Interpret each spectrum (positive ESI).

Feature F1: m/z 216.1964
abundant (above 33% of base peak): 55.0549 [C4H7+] 69.0704 [C5H9+] 81.0703 [C6H9+] 83.0859 [C6H11+] 97.1015 [C7H13+] 107.0857 [C8H11+] 163.1479 [C12H19+ (loss of 2 H2O + NH3)] 181.1585 [C12H21O+ (loss of H2O + NH3)]
less abundant (8-33%): 57.0706 [C4H9+] 67.0548 [C5H7+] 93.0702 [C7H9+] 95.0858 [C7H11+] 97.0651 [C6H9O+] 111.0806 [C7H11O+] 121.1012 [C9H13+ (loss of C3H13NO2)] 125.0961 198.1851 [C12H24NO+ (loss of H2O)] 216.1954 [C12H26NO2+ (precursor)]
-> The ion is C12H26NO2+. Estimated probability 1.00. tR 2.6 min.

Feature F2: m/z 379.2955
abundant (above 33% of base peak): 72.0813 [C4H10N+] 361.2842 [C22H37N2O2+ (loss of H2O)] 379.2942 [C22H39N2O3+ (precursor)]
less abundant (8-33%): 67.0548 [C5H7+] 69.0705 [C5H9+] 81.0704 [C6H9+] 95.0859 [C7H11+] 147.0803 [C10H11O+] 163.0753 [C10H11O2+] 175.0752 [C11H11O2+] 344.2576 [C22H34NO2+ (loss of H2O + NH3)] 362.2880
low abundance (below 8%): 55.0550 [C4H7+] 79.0547 [C6H7+] 91.0547 [C7H7+] 119.0856 [C9H11+] 129.0698 [C10H9+] 245.1896 [C17H25O+]
-> Ion formula probably C22H39N2O3+. Estimated probability 0.78. tR 2.6 min.

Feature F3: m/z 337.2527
abundant (above 33% of base peak): 337.2524 [C24H33O+ (precursor)]
less abundant (8-33%): 55.0549 [C4H7+] 67.0548 [C5H7+] 81.0704 [C6H9+] 91.0545 [C7H7+] 93.0703 [C7H9+] 95.0859 [C7H11+] 105.0701 [C8H9+] 107.0858 [C8H11+] 119.0857 [C9H11+] 131.0854 [C10H11+] 143.0856 [C11H11+] 145.1011 [C11H13+] 157.1010 [C12H13+] 159.1167 [C12H15+] 209.1323 [C16H17+] 223.1483 [C17H19+] 319.2423 [C24H31+ (loss of H2O)]
-> Ion formula probably C24H33O+. May be an in-source fragment. Estimated probability 0.54. tR 2.6 min.

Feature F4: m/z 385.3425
abundant (above 33% of base peak): 72.0813 [C4H10N+] 350.3046 [C22H40NO2+ (loss of H2O + NH3)] 367.3311 [C22H43N2O2+ (loss of H2O)] 385.3421 [C22H45N2O3+ (precursor)]
less abundant (8-33%): 55.0549 [C4H7+] 67.0548 [C5H7+] 69.0704 [C5H9+] 70.0657 [C4H8N+] 79.0548 [C6H7+] 81.0703 [C6H9+] 84.0812 [C5H10N+] 93.0702 [C7H9+] 95.0859 [C7H11+] 107.0857 [C8H11+] 109.1014 [C8H13+] 351.3081 368.3356
low abundance (below 8%): 121.1011 [C9H13+]
-> Likely formula C22H44N2O3 ([M+H]+, ion C22H45N2O3+). Estimated probability 0.96. tR 2.7 min.

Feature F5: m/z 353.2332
abundant (above 33% of base peak): 55.0550 [C4H7+] 83.0496 [C5H7O+] 101.0600 [C5H9O2+] 111.0443 [C6H7O2+] 317.2105 [C20H29O3+ (loss of 2 H2O)]
less abundant (8-33%): 67.0549 [C5H7+] 69.0705 [C5H9+] 71.0861 [C5H11+] 79.0548 [C6H7+] 91.0546 [C7H7+] 93.0703 [C7H9+] 105.0702 [C8H9+] 117.0700 [C9H9+] 119.0857 [C9H11+] 129.0547 [C6H9O3+] 157.1011 [C12H13+] 181.0859 [C10H13O3+] 189.1636 [C14H21+]
-> The ion is C20H33O5+. Estimated probability 1.00. tR 2.5 min.

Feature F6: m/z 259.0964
abundant (above 33% of base peak): 121.0649 [C8H9O+] 149.0596 [C9H9O2+]
less abundant (8-33%): 93.0702 [C7H9+] 119.0492 [C8H7O+] 137.0596 [C8H9O2+] 150.0631 165.0545 [C9H9O3+ (loss of C6H6O)] 259.0960 [C15H15O4+ (precursor)]
low abundance (below 8%): 91.0546 [C7H7+] 103.0545 [C8H7+] 122.0682 213.0905 [C14H13O2+ (loss of CH2O2)]
-> The ion is C15H15O4+. Estimated probability 1.00. tR 2.6 min.

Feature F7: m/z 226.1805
abundant (above 33% of base peak): 81.0704 [C6H9+] 83.0860 [C6H11+] 180.1745 [C12H22N+ (loss of CH2O2)] 226.1798 [C13H24NO2+ (precursor)]
less abundant (8-33%): 55.0549 [C4H7+] 57.0706 [C4H9+] 67.0548 [C5H7+] 69.0704 [C5H9+] 79.0547 [C6H7+] 93.0703 [C7H9+] 95.0859 [C7H11+] 97.1015 [C7H13+] 107.0857 [C8H11+] 121.1013 [C9H13+] 163.1479 [C12H19+ (loss of CH5NO2)] 181.1584 [C12H21O+ (loss of CH3NO)] 198.1850 208.1693
-> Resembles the [M+H-H2O]+ spectrum of FA 13:1;O2 (m/z 227.1642); the precursor differs by +HN -O. That gives C13H24NO2+. Probably O replaced by NH (such as acid to amide); the site is not known. The formula is firmer than the structure. tR 2.6 min.

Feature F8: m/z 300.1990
abundant (above 33% of base peak): 55.0549 [C4H7+] 67.0548 [C5H7+] 69.0705 [C5H9+] 79.0547 [C6H7+] 81.0704 [C6H9+] 91.0546 [C7H7+] 93.0703 [C7H9+] 95.0859 [C7H11+] 105.0701 [C8H9+] 107.0858 [C8H11+] 117.0700 [C9H9+] 121.1013 [C9H13+] 131.0855 [C10H11+] 163.1480 [C12H19+] 283.1718 [C16H27O2S+ (loss of NH3)]
less abundant (8-33%): 119.0857 [C9H11+] 129.0700 [C10H9+] 145.1012 [C11H13+]
-> The ion is C16H30NO2S+. Estimated probability 0.95. tR 2.7 min.

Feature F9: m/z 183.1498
abundant (above 33% of base peak): 72.0813 [C4H10N+] 100.0760 [C5H10NO+ (loss of C5H9N)]
less abundant (8-33%): 57.0706 [C4H9+]
low abundance (below 8%): 55.0549 [C4H7+] 73.0846 83.0496 [C5H7O+] 113.9639 156.1382 [C9H18NO+ (loss of HCN)]
-> The ion is C10H19N2O+. Estimated probability 1.00. tR 2.5 min.

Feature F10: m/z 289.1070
abundant (above 33% of base peak): 121.0649 [C8H9O+] 149.0596 [C9H9O2+]
less abundant (8-33%): 55.0549 [C4H7+] 67.0548 [C5H7+] 69.0704 [C5H9+] 81.0704 [C6H9+] 91.0546 [C7H7+] 93.0702 [C7H9+] 95.0858 [C7H11+] 105.0702 [C8H9+] 107.0857 [C8H11+] 119.0856 [C9H11+] 150.0629 163.0388 [C9H7O3+] 239.0699 [C15H11O3+ (loss of CH6O2)] 243.1010 [C15H15O3+ (loss of CH2O2)] 271.0957 [C16H15O4+ (loss of H2O)] 289.1056 [C16H17O5+ (precursor)]
-> Likely formula C16H16O5 ([M+H]+, ion C16H17O5+). Estimated probability 0.97. tR 2.7 min.

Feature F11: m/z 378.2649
abundant (above 33% of base peak): 152.1069 [C9H14NO+] 378.2635 [C22H36NO4+ (precursor)]
less abundant (8-33%): 70.0657 [C4H8N+] 138.0913 [C8H12NO+]
low abundance (below 8%): 67.0549 [C5H7+] 69.0705 [C5H9+] 72.0813 [C4H10N+] 79.0547 [C6H7+] 81.0704 [C6H9+] 84.0812 [C5H10N+] 86.0968 [C5H12N+] 91.0546 [C7H7+] 93.0702 [C7H9+] 95.0858 [C7H11+] 105.0701 [C8H9+] 120.0810 [C8H10N+] 153.1108 178.1226 [C11H16NO+]
-> Level 4: C22H36NO4+. tR 2.5 min.

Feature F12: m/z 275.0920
abundant (above 33% of base peak): 121.0649 [C8H9O+] 123.0441 [C7H7O2+] 137.0457 [C4H9O5+] 137.0595 [C8H9O2+] 147.0439 [C9H7O2+] 149.0596 [C9H9O2+] 165.0546 [C9H9O3+] 275.0910 [C15H15O5+ (precursor)]
less abundant (8-33%): 81.0704 [C6H9+] 91.0546 [C7H7+] 93.0702 [C7H9+] 95.0495 [C6H7O+] 107.0493 [C7H7O+] 119.0492 [C8H7O+] 163.0388 [C9H7O3+] 229.0858 [C14H13O3+ (loss of CH2O2)] 257.0800 273.0754
-> Likely formula C15H14O5 ([M+H]+, ion C15H15O5+). Estimated probability 0.97. tR 2.6 min.
Chance of each structure for C15H14O5 [M+H]+: 3'-Hydroxy-O-desmethylangolensin, CC(C(=O)c1ccc(O)c(O)c1O)c1ccc(O)cc1 (0.18); 5'-Hydroxy-O-desmethylangolensin, CC(C(=O)c1cc(O)c(O)cc1O)c1ccc(O)cc1 (0.17); 6'-Hydroxy-O-desmethylangolensin, CC(C(=O)c1c(O)cc(O)cc1O)c1ccc(O)cc1 (0.05); 2,5-dihydroxy-4-[1-(4-hydroxyphenyl)ethyl]benzoic acid, CC(c1ccc(O)cc1)c1cc(O)c(C(=O)O)cc1O (0.04); other (0.56)

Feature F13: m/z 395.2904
abundant (above 33% of base peak): 67.0548 [C5H7+] 70.0657 [C4H8N+] 81.0704 [C6H9+] 377.2786 395.2902 [C22H39N2O4+ (precursor)]
less abundant (8-33%): 79.0548 [C6H7+] 87.0920 [C4H11N2+] 88.0761 [C4H10NO+] 91.0546 [C7H7+] 93.0702 [C7H9+] 95.0859 [C7H11+] 105.0701 [C8H9+] 107.0859 [C8H11+] 109.1014 [C8H13+] 119.0855 [C9H11+] 145.1012 [C11H13+] 359.2683 [C22H35N2O2+ (loss of 2 H2O)] 378.2823
-> The ion is C22H39N2O4+. Estimated probability 0.97. tR 2.6 min.

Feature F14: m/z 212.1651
abundant (above 33% of base peak): 55.0550 [C4H7+] 69.0705 [C5H9+] 81.0704 [C6H9+] 83.0860 [C6H11+] 93.0703 [C7H9+] 149.1324 [C11H17+ (loss of CH5NO2)] 166.1590 [C11H20N+ (loss of CH2O2)] 212.1644 [C12H22NO2+ (precursor)]
less abundant (8-33%): 57.0706 [C4H9+] 67.0549 [C5H7+] 79.0548 [C6H7+] 95.0859 [C7H11+] 97.0652 [C6H9O+] 107.0858 [C8H11+] 111.0807 [C7H11O+] 121.1013 [C9H13+ (loss of C3H9NO2)] 167.1429 [C11H19O+ (loss of CH3NO)] 194.1540
-> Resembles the [M+H-H2O]+ spectrum of Dodecanedioic acid (O=C(O)CCCCCCCCCCC(=O)O, m/z 213.1485); the precursor differs by +HN -O. Ion formula C12H22NO2+. Likely change: O replaced by NH (such as acid to amide). The scaffold is a hypothesis. tR 2.5 min.

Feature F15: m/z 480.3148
abundant (above 33% of base peak): 75.0268 [C3H7S+]
less abundant (8-33%): 81.0704 [C6H9+] 92.0532 [C3H10NS+] 93.0702 [C7H9+] 95.0859 [C7H11+] 105.0701 [C8H9+] 107.0857 [C8H11+] 119.0857 [C9H11+] 126.0220 145.1010 [C11H13+] 159.1167 [C12H15+] 209.1323 [C16H17+] 335.2368 [C24H31O+] 337.2522 [C24H33O+] 426.2813 444.2921 [C27H42NO2S+ (loss of 2 H2O)] 462.3145 480.3191 [C27H46NO4S+ (precursor)]
-> Level 3: related to the [M+H]+ ion of a known compound, CSCCNC1CCC2(C)C(C1)CC(O)C1C2CC(O)C2(C)C(C(C)CCC(=O)O)CCC12, with -H2 (-2.0157 Da). Formula C27H45NO4S, [M+H]+. The link is tentative. tR 2.7 min.

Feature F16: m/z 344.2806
abundant (above 33% of base peak): 57.0706 [C4H9+] 60.0451 67.0548 [C5H7+] 70.0657 81.0704 [C6H9+] 82.0656 86.0969 93.0703 [C7H9+] 308.2578 [C19H34NO2+ (loss of 2 H2O)]
less abundant (8-33%): 55.0550 [C4H7+] 69.0704 [C5H9+] 79.0547 [C6H7+] 84.0812 91.0546 [C7H7+] 95.0859 [C7H11+] 105.0702 [C8H9+] 107.0857 [C8H11+] 119.0857 [C9H11+]
-> Ion formula probably C19H38NO4+. Estimated probability 0.78. tR 2.5 min.

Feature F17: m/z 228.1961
abundant (above 33% of base peak): 55.0549 [C4H7+] 67.0548 [C5H7+] 81.0704 [C6H9+] 83.0860 [C6H11+] 95.0859 [C7H11+] 109.1014 [C8H13+] 175.1481 [C13H19+ (loss of 2 H2O + NH3)]
less abundant (8-33%): 69.0705 [C5H9+] 79.0547 [C6H7+] 93.0703 [C7H9+] 97.1015 [C7H13+] 107.0858 [C8H11+] 111.0806 [C7H11O+] 119.0856 [C9H11+] 133.1012 [C10H13+ (loss of C3H13NO2)] 193.1587 [C13H21O+ (loss of H2O + NH3)] 211.1689 [C13H23O2+ (loss of NH3)] 228.1958 [C13H26NO2+ (precursor)]
-> The ion is C13H26NO2+. Estimated probability 1.00. tR 2.7 min.

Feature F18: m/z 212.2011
abundant (above 33% of base peak): 55.0549 [C4H7+] 57.0706 [C4H9+] 69.0704 [C5H9+] 81.0703 [C6H9+] 83.0860 [C6H11+] 95.0858 [C7H11+] 97.1015 [C7H13+] 121.1012 177.1636 [C13H21+ (loss of H2O + NH3)] 212.2005 [C13H26NO+ (precursor)]
less abundant (8-33%): 67.0548 [C5H7+] 79.0547 [C6H7+] 93.0702 [C7H9+] 97.0650 [C6H9O+] 107.0857 [C8H11+] 109.1013 [C8H13+] 135.1169 [C10H15+ (loss of C3H11NO)] 195.1741 [C13H23O+ (loss of NH3)]
-> The ion is C13H26NO+. Estimated probability 1.00. tR 2.6 min.

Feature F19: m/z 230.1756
abundant (above 33% of base peak): 212.1644 [C12H22NO2+ (loss of H2O)]
less abundant (8-33%): 55.0549 [C4H7+] 67.0549 [C5H7+] 69.0705 [C5H9+] 81.0704 [C6H9+] 83.0860 [C6H11+] 93.0703 [C7H9+] 107.0858 [C8H11+] 149.1325 [C11H17+ (loss of CH7NO3)] 166.1590 [C11H20N+ (loss of CH2O2 + H2O)] 194.1539 [C12H20NO+ (loss of 2 H2O)] 213.1675
low abundance (below 8%): 79.0548 [C6H7+] 95.0858 [C7H11+] 97.0651 [C6H9O+] 167.1431 [C11H19O+ (loss of CH5NO2)] 184.1696 [C11H22NO+ (loss of CH2O2)] 215.1099
-> Level 3: related to the [M+H]+ ion of Dodecanedioic acid, O=C(O)CCCCCCCCCCC(=O)O, with +HN -O (-0.9840 Da). Formula C12H23NO3, [M+H]+. The scaffold is a hypothesis. tR 2.5 min.

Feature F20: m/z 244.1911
abundant (above 33% of base peak): 226.1798 [C13H24NO2+ (loss of H2O)]
less abundant (8-33%): 55.0549 [C4H7+] 69.0704 [C5H9+] 81.0704 [C6H9+] 83.0859 [C6H11+] 93.0702 [C7H9+] 95.0859 [C7H11+] 97.1014 [C7H13+] 107.0857 [C8H11+] 121.1013 [C9H13+] 163.1480 [C12H19+ (loss of CH7NO3)] 180.1745 [C12H22N+ (loss of CH2O2 + H2O)] 208.1691 [C13H22NO+ (loss of 2 H2O)] 227.1833
low abundance (below 8%): 57.0706 [C4H9+] 67.0548 [C5H7+] 79.0547 [C6H7+] 198.1851 [C12H24NO+ (loss of CH2O2)]
-> Likely formula C13H25NO3 ([M+H]+, ion C13H26NO3+). Estimated probability 0.97. tR 2.6 min.
Chance of each structure for C13H25NO3 [M+H]+: 13-amino-13-oxotridecanoic acid, NC(=O)CCCCCCCCCCCC(=O)O (in silico) (0.21); other (0.79)

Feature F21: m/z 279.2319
abundant (above 33% of base peak): 67.0548 [C5H7+] 81.0703 [C6H9+] 95.0859 [C7H11+] 109.1014 [C8H13+] 279.2322 [C18H31O2+ (precursor)]
less abundant (8-33%): 55.0549 [C4H7+] 69.0704 [C5H9+] 79.0547 [C6H7+] 91.0546 [C7H7+] 93.0702 [C7H9+] 105.0702 [C8H9+] 107.0858 [C8H11+] 119.0856 [C9H11+] 120.0810 121.1013 [C9H13+] 123.1168 [C9H15+] 135.1169 [C10H15+] 261.2207 [C18H29O+ (loss of H2O)]
-> Level 4: C18H31O2+. tR 2.6 min.

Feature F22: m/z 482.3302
abundant (above 33% of base peak): 75.0268 [C3H7S+]
less abundant (8-33%): 81.0704 [C6H9+] 86.0968 [C5H12N+] 91.0546 [C7H7+] 92.0533 [C3H10NS+] 93.0701 [C7H9+] 95.0858 [C7H11+] 104.1072 [C5H14NO+] 105.0702 [C8H9+] 107.0858 [C8H11+] 119.0856 [C9H11+] 126.0219 [C2H8NO3S+] 184.0731 [C9H12O4+•] 337.2512 338.2551 428.2977 [C27H42NOS+ (loss of 3 H2O)] 429.2998 446.3087 [C27H44NO2S+ (loss of 2 H2O)]
-> Likely formula C27H47NO4S ([M+H]+, ion C27H48NO4S+). Estimated probability 0.93. tR 2.7 min.
Chance of each structure for C27H47NO4S [M+H]+: CSCCNC(=O)CCC(C)C1CCC2C3C(O)CC4CC(O)CCC4(C)C3CC(O)C12C (0.45); CSCCNC(=O)CCC(C)C1CCC2C3C(O)C(O)C4CC(O)CCC4(C)C3CCC12C (0.14); CSCCNC(=O)CCC(C)C1C(O)CC2C3C(O)CC4CC(O)CCC4(C)C3CCC21C (in silico) (0.03); other (0.38)

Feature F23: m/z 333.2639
abundant (above 33% of base peak): 67.0548 [C5H7+] 69.0705 [C5H9+] 81.0704 [C6H9+] 93.0703 [C7H9+] 95.0859 [C7H11+] 109.1013 [C8H13+] 279.2314 [C18H31O2+ (loss of 3 H2O)]
less abundant (8-33%): 55.0550 [C4H7+] 60.0451 79.0548 [C6H7+] 91.0546 [C7H7+] 105.0702 [C8H9+] 107.0858 [C8H11+] 119.0859 [C9H11+] 121.1010 [C9H13+] 123.1170 [C9H15+] 137.0457 [C4H9O5+] 261.2208 [C18H29O+ (loss of H8O4)]
-> Likely formula C18H36O5 ([M+H]+, ion C18H37O5+). Estimated probability 0.97. tR 2.6 min.
Chance of each structure for C18H36O5 [M+H]+: CCCCCC(O)C(O)CC(O)CCCCCCCCC(=O)O (in silico) (0.05); 9,10,13-trihydroxystearic acid, CCCCCC(O)CCC(O)C(O)CCCCCCCC(=O)O (0.04); 9,12,13-trihydroxyoctadecanoic acid, CCCCCC(O)C(O)CCC(O)CCCCCCCC(=O)O (in silico) (0.03); other (0.88)

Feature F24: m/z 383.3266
abundant (above 33% of base peak): 72.0813 [C4H10N+] 365.3155 [C22H41N2O2+ (loss of H2O)]
less abundant (8-33%): 55.0549 [C4H7+] 67.0549 [C5H7+] 69.0704 [C5H9+] 70.0657 [C4H8N+] 79.0547 [C6H7+] 81.0703 [C6H9+] 91.0547 [C7H7+] 93.0702 [C7H9+] 95.0858 [C7H11+] 105.0701 [C8H9+] 107.0857 [C8H11+] 109.1014 [C8H13+] 119.0856 [C9H11+] 121.1012 [C9H13+] 348.2889 [C22H38NO2+ (loss of H2O + NH3)] 366.3189
-> Likely formula C22H42N2O3 ([M+H]+, ion C22H43N2O3+). Estimated probability 0.97. tR 2.6 min.

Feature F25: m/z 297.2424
abundant (above 33% of base peak): 67.0548 [C5H7+] 69.0704 [C5H9+] 81.0704 [C6H9+] 93.0702 [C7H9+] 95.0859 [C7H11+] 109.1014 [C8H13+] 279.2314 [C18H31O2+ (loss of H2O)]
less abundant (8-33%): 55.0549 [C4H7+] 79.0547 [C6H7+] 83.0860 [C6H11+] 91.0545 [C7H7+] 105.0702 [C8H9+] 107.0857 [C8H11+] 121.1012 [C9H13+] 123.1168 [C9H15+] 135.1168 [C10H15+] 261.2208 [C18H29O+ (loss of 2 H2O)] 280.2353
-> The ion is C18H33O3+. Estimated probability 1.00. tR 2.6 min.

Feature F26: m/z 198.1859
abundant (above 33% of base peak): 55.0549 [C4H7+] 57.0706 [C4H9+] 69.0704 [C5H9+] 81.0704 [C6H9+] 83.0859 [C6H11+] 95.0858 [C7H11+] 97.1015 [C7H13+] 107.0857 [C8H11+ (loss of C4H13NO)] 163.1480 [C12H19+ (loss of H2O + NH3)] 181.1586 [C12H21O+ (loss of NH3)] 198.1851 [C12H24NO+ (precursor)]
less abundant (8-33%): 67.0548 [C5H7+] 91.0545 [C7H7+] 93.0703 [C7H9+] 97.0651 [C6H9O+] 100.0760 [C5H10NO+ (loss of C7H14)] 111.0805 [C7H11O+ (loss of C5H13N)] 121.1011 [C9H13+ (loss of C3H11NO)]
-> The ion is C12H24NO+. Likely class: Fatty Acyls. Estimated probability 1.00. tR 2.6 min.

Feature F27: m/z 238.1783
abundant (above 33% of base peak): 238.1774 [C12H25NNaO2+ (precursor)]
less abundant (8-33%): 55.0549 [C4H7+] 67.0548 [C5H7+] 69.0705 [C5H9+] 79.0547 [C6H7+] 81.0704 [C6H9+] 93.0703 [C7H9+] 95.0859 [C7H11+] 107.0858 [C8H11+] 109.1013 [C8H13+] 120.0809
low abundance (below 8%): 57.0706 [C4H9+] 84.0811 [C5H10N+] 91.0546 [C7H7+] 105.0702 [C8H9+] 119.0855 [C9H11+] 121.1013 [C9H13+] 219.1366
-> The ion is C12H25NNaO2+. Another ion of the same compound would help confirm this. Estimated probability 0.98. tR 2.6 min.

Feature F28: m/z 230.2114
abundant (above 33% of base peak): 55.0549 [C4H7+] 57.0706 [C4H9+] 69.0704 [C5H9+] 81.0703 [C6H9+] 83.0860 [C6H11+] 95.0859 [C7H11+] 97.1015 [C7H13+] 121.1012 [C9H13+] 177.1636 [C13H21+ (loss of 2 H2O + NH3)] 195.1742 [C13H23O+ (loss of H2O + NH3)] 212.2006 [C13H26NO+ (loss of H2O)]
less abundant (8-33%): 67.0548 [C5H7+] 93.0702 [C7H9+] 97.0651 [C6H9O+] 107.0857 [C8H11+] 111.0806 [C7H11O+] 135.1168 [C10H15+ (loss of C3H13NO2)] 230.2112 [C13H28NO2+ (precursor)]
-> Likely formula C13H27NO2 ([M+H]+, ion C13H28NO2+). Estimated probability 0.82. tR 2.6 min.
Chance of each structure for C13H27NO2 [M+H]+: NC(=O)CCCCCCCCCCCCO (in silico) (0.07); 13-amino-tridecanoic acid, NCCCCCCCCCCCCC(=O)O (0.05); 12-aminotridecanoic acid, CC(N)CCCCCCCCCCC(=O)O (0.05); other (0.83)

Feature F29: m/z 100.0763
abundant (above 33% of base peak): 55.0550 [C4H7+ (loss of CH3NO)] 57.0706 [C4H9+ (loss of HNCO)] 83.0496 [C5H7O+ (loss of NH3)] 100.0760 [C5H10NO+ (precursor)]
less abundant (8-33%): 56.0502 [C3H6N+ (loss of C2H4O)]
low abundance (below 8%): 56.0582 56.9655 60.0451 [C2H6NO+ (loss of C3H4)] 72.0813 [C4H10N+ (loss of CO)] 79.0183 82.0657 [C5H8N+ (loss of H2O)] 85.0289
-> The ion is C5H10NO+. Estimated probability 0.98. tR 2.5 min.

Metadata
Sample origin: Mus musculus
Mass spectrometer: Q Exactive Plus
Sample metadata: time: 10 days of treatment; health: acute Chagas disease (T. cruzi infected); intestine segment position: A; treatment: carnitine; material: large intestine tissue
Dataset: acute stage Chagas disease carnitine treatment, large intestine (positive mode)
